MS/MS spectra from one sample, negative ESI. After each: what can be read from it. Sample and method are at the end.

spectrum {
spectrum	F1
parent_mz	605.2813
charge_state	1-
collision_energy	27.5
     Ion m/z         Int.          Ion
     59.0138         1.00    C2H3O2-
     71.0138         0.54    C3H3O2-
     73.0295         0.24    C3H5O2-
     85.0294         0.07    C4H5O2-
     89.0244         0.96    C3H5O3-
     99.0088         0.32    C4H3O3-
    101.0245         0.37    C4H5O3-
    125.0245         0.13    C6H5O3-
    131.0351         0.16    C5H7O4-
    133.0141         0.08    C4H5O5-
    141.0169         0.14
    149.0455         0.71    C5H9O5-
    161.0459         0.07    C6H9O5-
    191.0560         0.14   C7H11O6-
    251.0766         0.11   C9H15O8-
    293.0867         0.06
    416.9682         0.08
    545.2603         0.70 C26H41O12- loss of C2H4O2
}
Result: Tentative composition C28H45O14-.

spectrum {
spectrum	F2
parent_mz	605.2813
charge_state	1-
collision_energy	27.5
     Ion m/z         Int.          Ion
     59.0137         0.05    C2H3O2-
     61.9883         0.06
     71.0138         0.04    C3H3O2-
    123.0088         0.05
    265.1444         1.00  C15H21O4-
    266.1516         0.19 C15H22O4-•
    279.1602         0.34  C16H23O4-
    280.1684         0.04
    281.1758         0.09  C16H25O4-
    428.2045         0.13 C21H32O9-•
    442.2205         0.09
    443.2283         0.55  C22H35O9-
    605.2822         0.15 C28H45O14- precursor
}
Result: Tentative composition C28H45O14-.

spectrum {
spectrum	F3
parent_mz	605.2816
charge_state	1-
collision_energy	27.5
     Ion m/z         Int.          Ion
     59.0138         0.76    C2H3O2-
     71.0138         0.61    C3H3O2-
     73.0294         0.18    C3H5O2-
     89.0244         1.00    C3H5O3-
     96.9601         0.70
     99.0088         0.28    C4H3O3-
    101.0245         0.36    C4H5O3-
    111.0086         0.21    C5H3O3-
    125.0244         0.40    C6H5O3-
    131.0349         0.15    C5H7O4-
    149.0456         0.81    C5H9O5-
    169.0140         0.15    C7H5O5-
    177.0195         0.16    C9H5O4-
    191.0564         0.20   C7H11O6-
    281.1389         0.31  C15H21O5-
    407.0291         0.33
    443.1959         0.19
    545.2603         0.69 C26H41O12- loss of C2H4O2
}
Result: Tentative composition C28H45O14-.

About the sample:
Source given for the study: Ardisia japonica
Instrument: Q Exactive
Project: Reference metabolome of Ardisia japonica, several tissues, redundant spectra removed
